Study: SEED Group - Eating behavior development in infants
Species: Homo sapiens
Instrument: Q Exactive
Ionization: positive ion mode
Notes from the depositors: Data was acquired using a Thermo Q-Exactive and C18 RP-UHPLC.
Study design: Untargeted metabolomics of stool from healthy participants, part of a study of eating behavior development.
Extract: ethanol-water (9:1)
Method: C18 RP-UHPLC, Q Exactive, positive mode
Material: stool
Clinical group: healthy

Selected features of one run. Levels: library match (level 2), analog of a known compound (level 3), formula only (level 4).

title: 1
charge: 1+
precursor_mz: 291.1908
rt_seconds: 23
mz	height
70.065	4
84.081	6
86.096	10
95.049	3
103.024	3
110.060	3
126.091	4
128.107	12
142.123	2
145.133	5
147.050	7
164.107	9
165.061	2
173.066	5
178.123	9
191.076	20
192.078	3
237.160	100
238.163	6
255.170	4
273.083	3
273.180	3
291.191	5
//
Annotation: Ion C13H27N2O5+, likely [M+H]+ of C13H26N2O5; structure open.
Annotated peaks: 70.065 C4H8N+; 84.081 C5H10N+; 86.096 C5H12N+; 128.107 C7H14NO+ (loss of C6H13NO4); 145.133 C7H17N2O+ (loss of C6H10O4); 164.107 C10H14NO+ (loss of C3H13NO4); 178.123 C11H16NO+ (loss of C2H11NO4); 237.160 C13H21N2O2+ (loss of 3 H2O); 291.191 C13H27N2O5+ precursor

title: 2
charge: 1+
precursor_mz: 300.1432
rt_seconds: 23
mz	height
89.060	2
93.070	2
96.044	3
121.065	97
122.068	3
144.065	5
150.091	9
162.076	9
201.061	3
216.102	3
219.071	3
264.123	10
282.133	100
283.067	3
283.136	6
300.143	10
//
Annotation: Ion C14H22NO6+, likely [M+H]+ of C14H21NO6; structure open.
Annotated peaks: 121.065 C8H9O+ (loss of C6H13NO5); 144.065 C6H10NO3+ (loss of C8H12O3); 150.091 C9H12NO+ (loss of C5H10O5); 162.076 C6H12NO4+ (loss of C8H10O2); 264.123 C14H18NO4+ (loss of 2 H2O); 282.133 C14H20NO5+ (loss of H2O); 300.143 C14H22NO6+ precursor
Candidates for C14H21NO6 [M+H]+, with the chance of each: Oc1ccc(CCNCC2(O)OCC(O)C(O)C2O)cc1 (in silico) 0.06; OCC1OC(O)(CNCCc2ccc(O)cc2)C(O)C1O (in silico) 0.05; other 0.89

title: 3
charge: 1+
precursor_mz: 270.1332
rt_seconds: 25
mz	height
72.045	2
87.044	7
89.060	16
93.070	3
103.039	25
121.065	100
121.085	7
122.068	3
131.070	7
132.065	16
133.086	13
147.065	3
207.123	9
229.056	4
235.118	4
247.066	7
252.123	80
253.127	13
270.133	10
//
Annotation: Ion C13H20NO5+, likely [M+H]+ of C13H19NO5; structure open.
Annotated peaks: 87.044 C4H7O2+ (loss of C9H13NO3); 89.060 C4H9O2+ (loss of C9H11NO3); 103.039 C4H7O3+ (loss of C9H13NO2); 121.065 C8H9O+ (loss of C5H11NO4); 121.085 C5H13O3+ (loss of C8H7NO2); 131.070 C6H11O3+ (loss of C7H9NO2); 132.065 C5H10NO3+ (loss of C8H10O2); 252.123 C13H18NO4+ (loss of H2O); 270.133 C13H20NO5+ precursor

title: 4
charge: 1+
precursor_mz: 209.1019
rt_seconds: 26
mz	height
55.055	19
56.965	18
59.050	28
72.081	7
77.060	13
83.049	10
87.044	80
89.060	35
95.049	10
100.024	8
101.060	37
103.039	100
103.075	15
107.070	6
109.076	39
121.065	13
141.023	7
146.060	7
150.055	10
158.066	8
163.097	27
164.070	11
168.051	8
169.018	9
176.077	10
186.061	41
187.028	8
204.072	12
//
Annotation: Ion formula C8H17O6+; adduct and structure open.
Annotated peaks: 55.055 C4H7+ (loss of C4H10O6); 59.050 C3H7O+ (loss of C5H10O5); 77.060 C3H9O2+ (loss of C5H8O4); 83.049 C5H7O+ (loss of C3H10O5); 87.044 C4H7O2+ (loss of C4H10O4); 89.060 C4H9O2+ (loss of C4H8O4); 95.049 C6H7O+ (loss of C2H10O5); 101.060 C5H9O2+ (loss of C3H8O4); 103.039 C4H7O3+ (loss of C4H10O3); 103.075 C5H11O2+ (loss of C3H6O4); 107.070 C4H11O3+ (loss of C4H6O3); 163.097 C7H15O4+ (loss of CH2O2)

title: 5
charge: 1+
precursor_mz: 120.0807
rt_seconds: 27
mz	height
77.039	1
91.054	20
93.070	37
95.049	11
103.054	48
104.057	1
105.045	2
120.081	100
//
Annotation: Ion formula C8H10N+; adduct and structure open.
Annotated peaks: 91.054 C7H7+ (loss of CH3N); 93.070 C7H9+ (loss of HCN); 103.054 C8H7+ (loss of NH3); 120.081 C8H10N+ precursor

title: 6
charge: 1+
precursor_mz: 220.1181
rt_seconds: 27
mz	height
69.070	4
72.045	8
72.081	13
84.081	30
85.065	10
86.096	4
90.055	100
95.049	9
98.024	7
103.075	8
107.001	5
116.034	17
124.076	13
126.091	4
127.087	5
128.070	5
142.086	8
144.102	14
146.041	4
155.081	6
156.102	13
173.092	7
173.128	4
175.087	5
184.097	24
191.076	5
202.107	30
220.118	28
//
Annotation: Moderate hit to pantothenic acid, CC(C)(CO)C(O)C(=O)NCCC(=O)O; C9H17NO5 as [M+H]+. The formula is firmer than the structure. Class: Organic oxygen compounds / Organooxygen compounds.
Annotated peaks: 69.070 C5H9+ (loss of C4H9NO5); 72.045 C3H6NO+ (loss of C6H12O4); 85.065 C5H9O+ (loss of C4H9NO4); 86.096 C5H12N+ (loss of C4H6O5); 90.055 C3H8NO2+ (loss of C6H10O3); 95.049 C6H7O+ (loss of C3H11NO4); 98.024 C4H4NO2+ (loss of C5H14O3); 103.075 C5H11O2+ (loss of C4H7NO3); 116.034 C4H6NO3+ (loss of C5H12O2); 124.076 C7H10NO+ (loss of C2H8O4); 142.086 C7H12NO2+ (loss of C2H6O3); 156.102 C8H14NO2+ (loss of CH2O2 + H2O); 184.097 C9H14NO3+ (loss of 2 H2O); 202.107 C9H16NO4+ (loss of H2O); 220.118 C9H18NO5+ precursor

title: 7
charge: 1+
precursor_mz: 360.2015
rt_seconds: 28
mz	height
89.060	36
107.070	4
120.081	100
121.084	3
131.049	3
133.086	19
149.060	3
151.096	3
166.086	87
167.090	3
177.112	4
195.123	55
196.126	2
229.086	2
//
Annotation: Precursor ion composition C17H30NO7+; no structure assigned.
Annotated peaks: 89.060 C4H9O2+; 166.086 C9H12NO2+ (loss of C8H18O5); 195.123 C8H19O5+ (loss of C9H11NO2)

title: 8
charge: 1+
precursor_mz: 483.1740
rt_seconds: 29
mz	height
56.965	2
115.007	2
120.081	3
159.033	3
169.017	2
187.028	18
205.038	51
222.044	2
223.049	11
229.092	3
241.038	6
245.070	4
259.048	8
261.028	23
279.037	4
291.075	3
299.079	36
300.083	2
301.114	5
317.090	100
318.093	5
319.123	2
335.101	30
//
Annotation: Unassigned.

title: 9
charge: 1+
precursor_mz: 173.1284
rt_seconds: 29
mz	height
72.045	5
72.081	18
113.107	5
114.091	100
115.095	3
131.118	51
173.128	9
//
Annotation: C8H16N2O2, seen as [M+H]+. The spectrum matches N-(4-acetamidobutyl)acetamide, CC(=O)NCCCCNC(C)=O (MSI level 2). (Organic acids and derivatives > Carboxylic acids and derivatives).
Annotated peaks: 72.045 C3H6NO+ (loss of C5H11NO); 72.081 C4H10N+ (loss of C4H7NO2); 113.107 C6H13N2+ (loss of C2H4O2); 114.091 C6H12NO+ from *CCCCNC(C)=O; 131.118 C6H15N2O+ (loss of C2H2O); 173.128 C8H17N2O2+ precursor

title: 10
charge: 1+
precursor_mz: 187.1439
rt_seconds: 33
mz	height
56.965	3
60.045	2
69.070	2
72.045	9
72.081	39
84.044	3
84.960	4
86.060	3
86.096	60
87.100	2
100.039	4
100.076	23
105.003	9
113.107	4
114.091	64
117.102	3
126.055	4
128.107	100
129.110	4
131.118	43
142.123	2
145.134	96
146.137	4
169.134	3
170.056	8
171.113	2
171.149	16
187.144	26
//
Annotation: Ion C9H19N2O2+, likely [M+H]+ of C9H18N2O2; structure open. Likely class: Carboxylic acids and derivatives.
Annotated peaks: 72.045 C3H6NO+ (loss of C6H13NO); 72.081 C4H10N+ (loss of C5H9NO2); 86.096 C5H12N+ (loss of C4H7NO2); 100.076 C5H10NO+ (loss of C4H9NO); 114.091 C6H12NO+ (loss of C3H7NO); 128.107 C7H14NO+ (loss of C2H5NO); 131.118 C6H15N2O+ (loss of C3H4O); 145.134 C7H17N2O+ (loss of C2H2O); 187.144 C9H19N2O2+ precursor

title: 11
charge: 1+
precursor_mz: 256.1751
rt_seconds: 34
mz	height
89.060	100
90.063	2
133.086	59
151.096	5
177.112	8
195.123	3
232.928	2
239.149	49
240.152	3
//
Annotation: Formula C10H22O6, ion [M+NH4]+. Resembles pentaethylene glycol (OCCOCCOCCOCCOCCO) but not peak for peak; possibly an isomer.
Annotated peaks: 89.060 C4H9O2+ (loss of C6H17NO4); 177.112 C8H17O4+ (loss of C2H9NO2)

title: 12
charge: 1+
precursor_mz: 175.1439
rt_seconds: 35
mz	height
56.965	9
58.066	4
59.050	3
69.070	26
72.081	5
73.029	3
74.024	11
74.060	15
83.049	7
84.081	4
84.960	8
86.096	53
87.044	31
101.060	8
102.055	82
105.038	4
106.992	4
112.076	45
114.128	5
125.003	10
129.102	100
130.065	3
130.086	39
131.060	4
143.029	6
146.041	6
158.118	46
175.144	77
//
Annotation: Ion formula C8H19N2O2+; adduct and structure open.
Annotated peaks: 58.066 C3H8N+ (loss of C5H11NO2); 69.070 C5H9+ (loss of C3H10N2O2); 72.081 C4H10N+ (loss of C4H9NO2); 74.024 C2H4NO2+ (loss of C6H15N); 74.060 C3H8NO+ (loss of C5H11NO); 83.049 C5H7O+ (loss of C3H12N2O); 84.081 C5H10N+ (loss of C3H9NO2); 86.096 C5H12N+ (loss of C3H7NO2); 87.044 C4H7O2+ (loss of C4H12N2); 101.060 C5H9O2+ (loss of C3H10N2); 102.055 C4H8NO2+ (loss of C4H11N); 112.076 C6H10NO+ (loss of C2H9NO); 114.128 C7H16N+ (loss of CH3NO2); 129.102 C6H13N2O+ (loss of C2H6O); 130.086 C6H12NO2+ (loss of C2H7N); 158.118 C8H16NO2+ (loss of NH3); 175.144 C8H19N2O2+ precursor

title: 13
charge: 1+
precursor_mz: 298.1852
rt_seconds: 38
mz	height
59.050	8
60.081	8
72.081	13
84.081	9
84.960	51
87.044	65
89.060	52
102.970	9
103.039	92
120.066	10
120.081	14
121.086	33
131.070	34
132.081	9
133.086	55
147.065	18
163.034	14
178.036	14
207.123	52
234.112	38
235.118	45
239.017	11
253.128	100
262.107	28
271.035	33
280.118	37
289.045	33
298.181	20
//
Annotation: Ion formula C12H28NO7+; adduct and structure open.
Annotated peaks: 59.050 C3H7O+; 87.044 C4H7O2+; 89.060 C4H9O2+; 103.039 C4H7O3+ (loss of C8H21NO4); 121.086 C5H13O3+ (loss of C7H15NO4); 131.070 C6H11O3+ (loss of C6H17NO4); 147.065 C6H11O4+ (loss of C6H17NO3); 207.123 C9H19O5+ (loss of C3H9NO2); 235.118 C10H19O6+ (loss of C2H9NO); 253.128 C10H21O7+ (loss of C2H7N)
Candidates for C12H24O7 [M+NH4]+, with the chance of each: CCOC(=O)COCCOCCOCCOCCO 0.10; other 0.90

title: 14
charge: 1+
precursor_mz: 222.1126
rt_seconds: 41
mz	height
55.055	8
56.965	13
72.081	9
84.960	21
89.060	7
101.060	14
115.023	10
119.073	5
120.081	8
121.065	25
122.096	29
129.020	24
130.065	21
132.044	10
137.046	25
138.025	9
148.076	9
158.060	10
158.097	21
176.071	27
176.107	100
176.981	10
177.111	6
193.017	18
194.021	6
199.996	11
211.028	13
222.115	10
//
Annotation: Ion C12H16NO3+, likely [M+H]+ of C12H15NO3; structure open.
Annotated peaks: 55.055 C4H7+ (loss of C8H9NO3); 72.081 C4H10N+ (loss of C8H6O3); 101.060 C5H9O2+ (loss of C7H7NO); 120.081 C8H10N+ (loss of C4H6O3); 121.065 C8H9O+ (loss of C4H7NO2); 122.096 C8H12N+ (loss of C4H4O3); 130.065 C9H8N+ (loss of C3H8O3); 132.044 C8H6NO+ (loss of C4H10O2); 148.076 C9H10NO+ (loss of C3H6O2); 158.060 C10H8NO+ (loss of C2H8O2); 158.097 C11H12N+ (loss of CH2O2 + H2O); 176.071 C10H10NO2+ (loss of C2H6O); 176.107 C11H14NO+ (loss of CH2O2)
Candidates for C12H15NO3 [M+H]+, with the chance of each: 2-(2-oxopropylamino)-3-phenylpropanoic acid, CC(=O)CNC(Cc1ccccc1)C(=O)O 0.24; 3-phenyl-2-(propanoylamino)propanoic acid, CCC(=O)NC(Cc1ccccc1)C(=O)O 0.03; other 0.73

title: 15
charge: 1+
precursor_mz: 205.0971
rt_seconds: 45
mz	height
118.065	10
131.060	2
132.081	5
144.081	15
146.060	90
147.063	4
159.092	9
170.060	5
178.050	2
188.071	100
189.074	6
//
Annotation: Putatively Tryptophan (C11H12N2O2, [M+H]+): NC(Cc1c[nH]c2ccccc12)C(=O)O Could also be O=C(O)CNCc1c[nH]c2ccccc12. (Indoles and derivatives).
Annotated peaks: 118.065 C8H8N+ (loss of C3H5NO2); 132.081 C9H10N+ (loss of C2H3NO2); 144.081 C10H10N+ (loss of CH3NO2); 146.060 C9H8NO+ (loss of C2H5NO); 159.092 C10H11N2+ (loss of CH2O2); 170.060 C11H8NO+ (loss of H2O + NH3); 188.071 C11H10NO2+ (loss of NH3)

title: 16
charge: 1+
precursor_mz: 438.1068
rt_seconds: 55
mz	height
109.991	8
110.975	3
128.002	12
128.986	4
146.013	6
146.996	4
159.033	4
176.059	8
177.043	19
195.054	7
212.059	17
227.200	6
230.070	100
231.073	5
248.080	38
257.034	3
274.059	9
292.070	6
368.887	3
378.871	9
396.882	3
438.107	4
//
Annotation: Not annotated.

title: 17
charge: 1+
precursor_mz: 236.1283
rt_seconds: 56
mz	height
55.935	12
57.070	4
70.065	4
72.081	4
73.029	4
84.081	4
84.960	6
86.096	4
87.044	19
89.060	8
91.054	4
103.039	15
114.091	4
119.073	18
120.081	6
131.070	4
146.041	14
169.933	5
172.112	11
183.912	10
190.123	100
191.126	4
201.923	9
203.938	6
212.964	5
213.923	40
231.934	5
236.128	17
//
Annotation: Ion C13H18NO3+, likely [M+H]+ of C13H17NO3; structure open. Likely class: Carboxylic acids and derivatives.
Annotated peaks: 70.065 C4H8N+ (loss of C9H10O3); 73.029 C3H5O2+ (loss of C10H13NO); 87.044 C4H7O2+ (loss of C9H11NO); 91.054 C7H7+ (loss of C6H11NO3); 103.039 C4H7O3+ (loss of C9H11N); 114.091 C6H12NO+ (loss of C7H6O2); 119.073 C8H9N+•; 120.081 C8H10N+ (loss of C5H8O3); 172.112 C12H14N+ (loss of CH2O2 + H2O); 190.123 C12H16NO+ (loss of CH2O2); 236.128 C13H18NO3+ precursor
Candidates for C13H17NO3 [M+H]+, with the chance of each: CC(=O)C(C)NC(Cc1ccccc1)C(=O)O (in silico) 0.11; other 0.89

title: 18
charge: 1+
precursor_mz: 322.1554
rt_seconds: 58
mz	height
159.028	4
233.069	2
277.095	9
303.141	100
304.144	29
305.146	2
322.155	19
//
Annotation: Not annotated.

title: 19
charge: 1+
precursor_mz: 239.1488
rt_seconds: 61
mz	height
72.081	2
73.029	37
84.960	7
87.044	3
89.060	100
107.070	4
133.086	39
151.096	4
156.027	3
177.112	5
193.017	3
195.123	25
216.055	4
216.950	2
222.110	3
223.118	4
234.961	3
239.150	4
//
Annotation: Ion formula C10H23O6+; adduct and structure open. Likely class: Organooxygen compounds. May be an in-source fragment.
Annotated peaks: 73.029 C3H5O2+ (loss of C7H18O4); 89.060 C4H9O2+ (loss of C6H14O4); 107.070 C4H11O3+ (loss of C6H12O3); 177.112 C8H17O4+ (loss of C2H6O2); 195.123 C8H19O5+ (loss of C2H4O); 223.118 C9H19O6+ (loss of CH4); 239.150 C10H23O6+ precursor

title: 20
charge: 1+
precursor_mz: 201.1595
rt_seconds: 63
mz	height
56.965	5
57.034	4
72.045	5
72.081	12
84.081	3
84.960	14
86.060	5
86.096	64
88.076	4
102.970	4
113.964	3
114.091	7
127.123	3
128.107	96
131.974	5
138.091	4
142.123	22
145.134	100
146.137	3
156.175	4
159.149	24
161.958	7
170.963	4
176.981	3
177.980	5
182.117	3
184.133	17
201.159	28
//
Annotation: Ion formula C10H21N2O2+; adduct and structure open. Likely class: Carboxylic acids and derivatives.
Annotated peaks: 72.045 C3H6NO+ (loss of C7H15NO); 72.081 C4H10N+ (loss of C6H11NO2); 86.060 C4H8NO+ (loss of C6H13NO); 86.096 C5H12N+ (loss of C5H9NO2); 88.076 C4H10NO+ (loss of C6H11NO); 114.091 C6H12NO+ (loss of C4H9NO); 128.107 C7H14NO+ (loss of C3H7NO); 138.091 C8H12NO+ (loss of C2H9NO); 142.123 C8H16NO+ (loss of C2H5NO); 145.134 C7H17N2O+ (loss of C3H4O); 159.149 C8H19N2O+ (loss of C2H2O); 184.133 C10H18NO2+ (loss of NH3); 201.159 C10H21N2O2+ precursor

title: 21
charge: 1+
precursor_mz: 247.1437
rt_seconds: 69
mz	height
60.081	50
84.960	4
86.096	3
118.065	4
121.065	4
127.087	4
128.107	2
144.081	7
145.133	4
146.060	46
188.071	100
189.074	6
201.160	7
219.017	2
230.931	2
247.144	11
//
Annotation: Neutral formula C14H18N2O2 ([M+H]+); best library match Hypaphorine, SMILES C[N+](C)(C)C(Cc1c[nH]c2ccccc12)C(=O)[O-]. Compound class: Organic acids and derivatives / Carboxylic acids and derivatives.
Annotated peaks: 60.081 C3H10N+ protonated trimethylamine; 118.065 C8H8N+ from *c1c[nH]c2ccccc12; 144.081 C10H10N+ (loss of C4H9NO2); 146.060 C9H8NO+ (loss of C5H11NO); 188.071 C11H10NO2+ (loss of C3H9N); 247.144 C14H19N2O2+ precursor

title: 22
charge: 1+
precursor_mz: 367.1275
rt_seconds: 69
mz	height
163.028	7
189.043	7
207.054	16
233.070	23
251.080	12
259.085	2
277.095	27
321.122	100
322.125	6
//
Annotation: Unknown.
